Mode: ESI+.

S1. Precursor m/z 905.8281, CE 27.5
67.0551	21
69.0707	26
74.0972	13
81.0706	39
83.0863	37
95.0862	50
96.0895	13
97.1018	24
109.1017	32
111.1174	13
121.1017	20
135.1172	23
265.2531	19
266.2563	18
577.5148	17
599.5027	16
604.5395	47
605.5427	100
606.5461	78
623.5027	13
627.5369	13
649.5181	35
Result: The ion is C56H109N2O6+. This ion alone may not settle the call. RT = 21.1 min.
Peaks: 67.0551 C5H7+ | 69.0707 C5H9+ | 74.0972 C4H12N+ | 81.0706 C6H9+ | 83.0863 C6H11+ | 95.0862 C7H11+ | 97.1018 C7H13+ | 109.1017 C8H13+ | 111.1174 C8H15+ | 121.1017 C9H13+ | 135.1172 C10H15+ | 265.2531 C18H33O+ | 599.5027 C34H67N2O6+ | 605.5427 C38H71NO4+• | 606.5461 C38H72NO4+ | 623.5027 C36H67N2O6+

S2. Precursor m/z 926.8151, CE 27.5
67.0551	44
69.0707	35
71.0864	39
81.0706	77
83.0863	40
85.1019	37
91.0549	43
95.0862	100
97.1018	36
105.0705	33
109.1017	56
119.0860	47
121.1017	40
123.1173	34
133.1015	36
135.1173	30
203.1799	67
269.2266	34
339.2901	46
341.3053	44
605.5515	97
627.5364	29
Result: Likely formula C59H104O6 ([M+NH4]+, ion C59H108NO6+). RT = 21.3 min.
Peaks: 67.0551 C5H7+ | 69.0707 C5H9+ | 71.0864 C5H11+ | 81.0706 C6H9+ | 83.0863 C6H11+ | 85.1019 C6H13+ | 91.0549 C7H7+ | 95.0862 C7H11+ | 97.1018 C7H13+ | 105.0705 C8H9+ | 109.1017 C8H13+ | 119.0860 C9H11+ | 121.1017 C9H13+ | 123.1173 C9H15+ | 133.1015 C10H13+ | 135.1173 C10H15+ | 203.1799 C15H23+ | 269.2266 C20H29+ | 339.2901 C21H39O3+ | 341.3053 C21H41O3+ | 605.5515 C39H73O4+ | 627.5364 C41H71O4+

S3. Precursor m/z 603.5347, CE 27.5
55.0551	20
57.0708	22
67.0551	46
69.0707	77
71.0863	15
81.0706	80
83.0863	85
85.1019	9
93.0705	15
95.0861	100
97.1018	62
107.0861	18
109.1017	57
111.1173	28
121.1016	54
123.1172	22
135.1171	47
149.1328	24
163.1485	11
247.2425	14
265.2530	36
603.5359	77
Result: The ion is C39H71O4+. RT = 21.3 min.
Peaks: 55.0551 C4H7+ | 57.0708 C4H9+ | 67.0551 C5H7+ | 69.0707 C5H9+ | 71.0863 C5H11+ | 81.0706 C6H9+ | 83.0863 C6H11+ | 85.1019 C6H13+ | 93.0705 C7H9+ | 95.0861 C7H11+ | 97.1018 C7H13+ | 107.0861 C8H11+ | 109.1017 C8H13+ | 111.1173 C8H15+ | 121.1016 C9H13+ | 123.1172 C9H15+ | 135.1171 C10H15+ | 149.1328 C11H17+ | 163.1485 C12H19+ | 247.2425 C18H31+ | 265.2530 C18H33O+ | 603.5359 precursor

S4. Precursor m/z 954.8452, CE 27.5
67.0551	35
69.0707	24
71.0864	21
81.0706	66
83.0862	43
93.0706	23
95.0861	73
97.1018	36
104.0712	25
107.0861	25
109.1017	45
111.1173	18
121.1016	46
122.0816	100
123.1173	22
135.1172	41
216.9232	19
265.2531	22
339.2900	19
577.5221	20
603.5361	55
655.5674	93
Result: The ion is C61H112NO6+. Class: Glycerolipids. RT = 21.6 min.
Peaks: 67.0551 C5H7+ | 69.0707 C5H9+ | 71.0864 C5H11+ | 81.0706 C6H9+ | 83.0862 C6H11+ | 93.0706 C7H9+ | 95.0861 C7H11+ | 97.1018 C7H13+ | 107.0861 C8H11+ | 109.1017 C8H13+ | 111.1173 C8H15+ | 121.1016 C9H13+ | 123.1173 C9H15+ | 135.1172 C10H15+ | 265.2531 C18H33O+ | 339.2900 C21H39O3+ | 577.5221 C37H69O4+ | 603.5361 C39H71O4+ | 655.5674 C43H75O4+

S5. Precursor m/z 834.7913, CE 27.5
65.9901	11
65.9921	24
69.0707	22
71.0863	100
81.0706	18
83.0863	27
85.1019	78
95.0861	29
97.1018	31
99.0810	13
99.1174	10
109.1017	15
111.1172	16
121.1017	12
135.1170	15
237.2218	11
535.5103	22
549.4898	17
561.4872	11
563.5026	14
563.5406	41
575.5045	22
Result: Likely formula C53H100O5 ([M+NH4]+, ion C53H104NO5+). Class: Glycerolipids. RT = 21.8 min.
Peaks: 69.0707 C5H9+ | 71.0863 C5H11+ | 81.0706 C6H9+ | 83.0863 C6H11+ | 85.1019 C6H13+ | 95.0861 C7H11+ | 97.1018 C7H13+ | 99.0810 C6H11O+ | 99.1174 C7H15+ | 109.1017 C8H13+ | 111.1172 C8H15+ | 121.1017 C9H13+ | 135.1170 C10H15+ | 237.2218 C16H29O+ | 535.5103 C35H67O3+ | 549.4898 C35H65O4+ | 563.5406 C37H71O3+

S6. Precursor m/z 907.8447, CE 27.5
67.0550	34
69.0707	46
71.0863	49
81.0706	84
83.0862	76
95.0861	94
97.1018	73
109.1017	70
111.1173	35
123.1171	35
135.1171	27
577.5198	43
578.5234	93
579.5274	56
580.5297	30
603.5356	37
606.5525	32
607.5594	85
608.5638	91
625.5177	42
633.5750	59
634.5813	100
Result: The ion is C56H111N2O6+. This ion alone may not settle the call. RT = 22.3 min.
Peaks: 67.0550 C5H7+ | 69.0707 C5H9+ | 71.0863 C5H11+ | 81.0706 C6H9+ | 83.0862 C6H11+ | 95.0861 C7H11+ | 97.1018 C7H13+ | 109.1017 C8H13+ | 111.1173 C8H15+ | 123.1171 C9H15+ | 135.1171 C10H15+ | 603.5356 C34H71N2O6+ | 608.5638 C38H74NO4+ | 625.5177 C36H69N2O6+ | 634.5813 C40H76NO4+

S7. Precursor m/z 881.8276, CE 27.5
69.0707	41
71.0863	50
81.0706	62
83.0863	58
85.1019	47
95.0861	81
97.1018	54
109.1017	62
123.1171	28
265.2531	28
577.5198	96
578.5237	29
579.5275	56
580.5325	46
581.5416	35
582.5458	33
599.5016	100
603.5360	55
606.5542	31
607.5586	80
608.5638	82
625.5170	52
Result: The ion is C54H109N2O6+. This ion alone may not settle the call. RT = 22.5 min.
Peaks: 69.0707 C5H9+ | 71.0863 C5H11+ | 81.0706 C6H9+ | 83.0863 C6H11+ | 85.1019 C6H13+ | 95.0861 C7H11+ | 97.1018 C7H13+ | 109.1017 C8H13+ | 123.1171 C9H15+ | 265.2531 C18H33O+ | 577.5198 C32H69N2O6+ | 580.5325 C36H70NO4+ | 582.5458 C36H72NO4+ | 599.5016 C34H67N2O6+ | 603.5360 C34H71N2O6+ | 608.5638 C38H74NO4+

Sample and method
Source: Homo sapiens
Instrument: Thermo Q Exactive Orbitrap
Preparation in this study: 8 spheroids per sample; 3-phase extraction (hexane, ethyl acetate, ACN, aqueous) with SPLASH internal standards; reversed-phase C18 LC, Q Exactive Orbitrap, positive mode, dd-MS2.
Sample metadata: strain: TERT-hWA; method: hexane phase; reversed phase C18; positive mode; material: Adipocyte spheroids; treatment: adipogenic differentiation cocktail; extract: hexane phase; time: day 12
Title: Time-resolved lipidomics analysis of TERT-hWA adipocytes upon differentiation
